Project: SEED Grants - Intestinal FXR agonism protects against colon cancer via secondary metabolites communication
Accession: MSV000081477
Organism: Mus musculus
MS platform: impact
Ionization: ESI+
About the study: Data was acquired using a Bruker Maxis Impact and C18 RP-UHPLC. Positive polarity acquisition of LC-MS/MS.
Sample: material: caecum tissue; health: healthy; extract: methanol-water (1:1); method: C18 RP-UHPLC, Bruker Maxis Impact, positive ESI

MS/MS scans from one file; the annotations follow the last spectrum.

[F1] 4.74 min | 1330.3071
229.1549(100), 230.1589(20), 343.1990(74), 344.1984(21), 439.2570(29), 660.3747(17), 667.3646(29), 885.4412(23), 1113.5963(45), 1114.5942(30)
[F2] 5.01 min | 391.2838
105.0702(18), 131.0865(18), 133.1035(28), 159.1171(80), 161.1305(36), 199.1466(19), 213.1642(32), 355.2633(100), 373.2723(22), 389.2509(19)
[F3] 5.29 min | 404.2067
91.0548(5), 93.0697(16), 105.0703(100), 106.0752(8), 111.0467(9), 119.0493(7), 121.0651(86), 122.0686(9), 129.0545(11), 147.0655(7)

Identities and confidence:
F1 (1330.3071): Unknown.
F2 (391.2838): The ion is C24H39O4+. Likely class: Steroids and steroid derivatives. (p = 1.00).
Peak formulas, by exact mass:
- m/z 105.0702 C8H9+
- m/z 131.0865 C10H11+
- m/z 159.1171 C12H15+
- m/z 213.1642 C16H21+
- m/z 355.2633 C24H35O2+ loss of 2 H2O
- m/z 373.2723 C24H37O3+ loss of H2O
Structure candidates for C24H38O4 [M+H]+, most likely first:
- CC(CCC(=O)O)C1CCC2C3CC(=O)C4CC(O)CCC4(C)C3CCC12C (4%)
- 3a,7k-chenodeoxy-cholic-acid, CC(CCC(=O)O)C1CCC2C3C(=O)CC4CC(O)CCC4(C)C3CCC12C (4%)
- 12alpha-hydroxy-3-oxo-5beta-cholan-24-oate, CC(CCC(=O)O)C1CCC2C3CCC4CC(=O)CCC4(C)C3CC(O)C12C (3%)
- not listed (89%)
F3 (404.2067): Ion C22H30NO6+, likely [M+NH4]+ of C22H26O6; structure open. (p = 0.98).
Peak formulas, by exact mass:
- m/z 91.0548 C7H7+
- m/z 93.0697 C7H9+
- m/z 105.0703 C8H9+
- m/z 119.0493 C8H7O+
- m/z 121.0651 C8H9O+
- m/z 129.0545 C6H9O3+
- m/z 147.0655 C6H11O4+
Structure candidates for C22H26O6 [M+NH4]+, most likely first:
- Cc1ccc(C2OC3COC(c4ccc(C)cc4)OC3C(C(O)CO)O2)cc1 (46%)
- Cc1ccc(C2OCC(C(O)C(O)C3COC(c4ccc(C)cc4)O3)O2)cc1 (8%)
- Cc1ccccc1C1OC2COC(c3ccccc3C)OC2C(C(O)CO)O1 (5%)
- Cc1ccc(C2OCC(C3OC(c4ccc(C)cc4)OC3C(O)CO)O2)cc1 (5%)
- not listed (36%)
